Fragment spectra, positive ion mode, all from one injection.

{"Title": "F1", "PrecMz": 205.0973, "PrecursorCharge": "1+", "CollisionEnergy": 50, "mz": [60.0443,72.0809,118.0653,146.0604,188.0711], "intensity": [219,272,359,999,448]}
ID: Likely formula C11H12N2O2 ([M+H]+, ion C11H13N2O2+). RT 358 s.
Assigned peaks: 188.0711 = C11H10NO2+ loss of NH3 | 146.0604 = C9H8NO+ loss of C2H5NO | 118.0653 = C8H8N+ loss of C3H5NO2 | 60.0443 = C2H6NO+ loss of C9H7NO
Candidates for C11H12N2O2 [M+H]+, with the chance of each: Tryptophan, NC(Cc1c[nH]c2ccccc12)C(=O)O, p=0.20 | none of these, p=0.80

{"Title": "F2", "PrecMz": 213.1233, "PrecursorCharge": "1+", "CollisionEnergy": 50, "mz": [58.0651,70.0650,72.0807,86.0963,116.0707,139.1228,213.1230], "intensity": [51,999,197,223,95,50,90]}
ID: The ion is C10H17N2O3+. Likely class: Carboxylic acids and derivatives. RT 358 s.
Assigned peaks: 213.1230 = C10H17N2O3+ precursor | 139.1228 = C8H15N2+ loss of C2H2O3 | 116.0707 = C5H10NO2+ loss of C5H7NO | 86.0963 = C5H12N+ loss of C5H5NO3 | 72.0807 = C4H10N+ loss of C6H7NO3 | 70.0650 = C4H8N+ loss of C6H9NO3 | 58.0651 = C3H8N+ loss of C7H9NO3

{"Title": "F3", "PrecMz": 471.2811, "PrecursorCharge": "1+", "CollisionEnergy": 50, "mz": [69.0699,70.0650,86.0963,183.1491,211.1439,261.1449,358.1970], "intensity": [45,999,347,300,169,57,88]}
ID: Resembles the [M+H]+ spectrum of diprotin A (CCC(C)C(N)C(=O)N1CCCC1C(=O)NC(C(=O)O)C(C)CC, m/z 342.2387); the precursor differs by +C5H7NO3. That gives C22H38N4O7 ([M+H]+). The formula is firmer than the structure. RT 358 s.
Assigned peaks: 358.1970 = C16H28N3O6+ loss of C6H11NO | 261.1449 = C11H21N2O5+ | 211.1439 = C11H19N2O2+ | 183.1491 = C10H19N2O+ | 86.0963 = C5H12N+ | 70.0650 = C4H8N+ | 69.0699 = C5H9+

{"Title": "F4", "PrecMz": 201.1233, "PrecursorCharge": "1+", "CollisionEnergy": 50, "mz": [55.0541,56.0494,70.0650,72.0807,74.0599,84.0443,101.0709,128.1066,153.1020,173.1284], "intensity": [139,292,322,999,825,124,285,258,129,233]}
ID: The ion is C9H17N2O3+. RT 358 s.
Assigned peaks: 173.1284 = C8H17N2O2+ loss of CO | 153.1020 = C8H13N2O+ loss of CH4O2 | 128.1066 = C7H14NO+ loss of C2H3NO2 | 101.0709 = C4H9N2O+ loss of C5H8O2 | 84.0443 = C4H6NO+ loss of C5H11NO2 | 74.0599 = C3H8NO+ loss of C6H9NO2 | 72.0807 = C4H10N+ loss of C5H7NO3 | 70.0650 = C4H8N+ loss of C5H9NO3 | 56.0494 = C3H6N+ loss of C6H11NO3 | 55.0541 = C4H7+ loss of C5H10N2O3
Candidates for C9H16N2O3 [M+H]+, with the chance of each: 3-[(1R)-1-hydroxyethyl]-6-propan-2-ylpiperazine-2,5-dione, CC(C)C1NC(=O)C(C(C)O)NC1=O, p=0.15 | none of these, p=0.85

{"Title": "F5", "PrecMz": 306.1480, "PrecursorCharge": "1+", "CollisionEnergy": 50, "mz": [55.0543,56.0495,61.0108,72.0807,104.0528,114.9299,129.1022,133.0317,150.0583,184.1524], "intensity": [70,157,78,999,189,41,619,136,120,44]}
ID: Likely formula C12H23N3O4S ([M+H]+, ion C12H24N3O4S+). Likely class: Carboxylic acids and derivatives. RT 359 s.
Assigned peaks: 150.0583 = C5H12NO2S+ loss of C7H12N2O2 | 133.0317 = C5H9O2S+ loss of C7H15N3O2 | 129.1022 = C6H13N2O+ loss of C6H11NO3S | 104.0528 = C4H10NS+ | 72.0807 = C4H10N+ | 61.0108 = C2H5S+ | 56.0495 = C3H6N+ | 55.0543 = C4H7+
Candidates for C12H23N3O4S [M+H]+, with the chance of each: Val-Gly-Met, CSCCC(NC(=O)CNC(=O)C(N)C(C)C)C(=O)O, p=0.23 | Gly-Val-Met, CSCCC(NC(=O)C(NC(=O)CN)C(C)C)C(=O)O, p=0.10 | none of these, p=0.67

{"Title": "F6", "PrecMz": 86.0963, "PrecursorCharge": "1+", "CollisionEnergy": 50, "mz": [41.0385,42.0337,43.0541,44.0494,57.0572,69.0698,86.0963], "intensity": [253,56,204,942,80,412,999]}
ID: The ion is C5H12N+. RT 359 s.
Assigned peaks: 86.0963 = C5H12N+ precursor | 69.0698 = C5H9+ loss of NH3 | 44.0494 = C2H6N+ loss of C3H6 | 43.0541 = C3H7+ loss of C2H5N | 42.0337 = C2H4N+ loss of C3H8 | 41.0385 = C3H5+ loss of C2H7N

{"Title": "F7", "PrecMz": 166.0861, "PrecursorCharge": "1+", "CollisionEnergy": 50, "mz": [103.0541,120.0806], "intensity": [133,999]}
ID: Level 2: Phenylalanine | C9H11NO2 | [M+H]+ | NC(Cc1ccccc1)C(=O)O. Compound class: Carboxylic acids and derivatives. RT 359 s.
Assigned peaks: 120.0806 = C8H10N+ loss of CH2O2 | 103.0541 = C8H7+ loss of CH5NO2

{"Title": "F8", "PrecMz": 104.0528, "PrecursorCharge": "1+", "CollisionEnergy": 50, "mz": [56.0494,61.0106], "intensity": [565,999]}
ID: The ion is C4H10NS+. May be an in-source fragment. RT 359 s.
Assigned peaks: 61.0106 = C2H5S+ loss of C2H5N | 56.0494 = C3H6N+ loss of CH4S

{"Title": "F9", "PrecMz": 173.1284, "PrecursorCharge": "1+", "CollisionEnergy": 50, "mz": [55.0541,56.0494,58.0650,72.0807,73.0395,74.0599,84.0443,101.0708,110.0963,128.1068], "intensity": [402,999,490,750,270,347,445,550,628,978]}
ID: The ion is C8H17N2O2+. RT 359 s.
Assigned peaks: 128.1068 = C7H14NO+ loss of CH3NO | 110.0963 = C7H12N+ loss of CH5NO2 | 101.0708 = C4H9N2O+ loss of C4H8O | 84.0443 = C4H6NO+ loss of C4H11NO | 74.0599 = C3H8NO+ loss of C5H9NO | 73.0395 = C2H5N2O+ loss of C6H12O | 72.0807 = C4H10N+ loss of C4H7NO2 | 58.0650 = C3H8N+ loss of C5H9NO2 | 56.0494 = C3H6N+ loss of C5H11NO2 | 55.0541 = C4H7+ loss of C4H10N2O2

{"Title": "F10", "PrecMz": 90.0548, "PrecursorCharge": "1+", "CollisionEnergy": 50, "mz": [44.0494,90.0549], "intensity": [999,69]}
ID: The ion is C3H8NO2+. Likely class: Carboxylic acids and derivatives. May be an in-source fragment. RT 359 s.
Assigned peaks: 90.0549 = C3H8NO2+ precursor | 44.0494 = C2H6N+ loss of CH2O2

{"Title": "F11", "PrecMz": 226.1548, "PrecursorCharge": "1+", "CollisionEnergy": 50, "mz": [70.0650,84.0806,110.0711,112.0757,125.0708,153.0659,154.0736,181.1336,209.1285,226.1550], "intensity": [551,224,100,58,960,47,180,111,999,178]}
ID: The ion is C11H20N3O2+. RT 360 s.
Assigned peaks: 226.1550 = C11H20N3O2+ precursor | 209.1285 = C11H17N2O2+ loss of NH3 | 181.1336 = C10H17N2O+ loss of CH3NO | 154.0736 = C7H10N2O2+• | 153.0659 = C7H9N2O2+ loss of C4H11N | 125.0708 = C6H9N2O+ loss of C5H11NO | 112.0757 = C6H10NO+ loss of C5H10N2O | 110.0711 = C5H8N3+ loss of C6H12O2 | 84.0806 = C5H10N+ loss of C6H10N2O2 | 70.0650 = C4H8N+ loss of C7H12N2O2

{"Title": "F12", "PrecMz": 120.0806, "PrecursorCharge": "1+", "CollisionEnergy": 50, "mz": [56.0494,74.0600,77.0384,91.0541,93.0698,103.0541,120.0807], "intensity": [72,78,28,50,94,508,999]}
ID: The ion is C8H10N+. May be an in-source fragment. RT 360 s.
Assigned peaks: 120.0807 = C8H10N+ precursor | 103.0541 = C8H7+ loss of NH3 | 93.0698 = C7H9+ loss of HCN | 91.0541 = C7H7+ loss of CH3N | 77.0384 = C6H5+ loss of C2H5N | 56.0494 = C3H6N+ loss of C5H4

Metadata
Species: Escherichia coli
MS platform: Thermo Orbitrap Exploris 240
This injection: material: culture supernatant; time: 2 h; strain: clinical isolate; dose: 4x MIC
Study: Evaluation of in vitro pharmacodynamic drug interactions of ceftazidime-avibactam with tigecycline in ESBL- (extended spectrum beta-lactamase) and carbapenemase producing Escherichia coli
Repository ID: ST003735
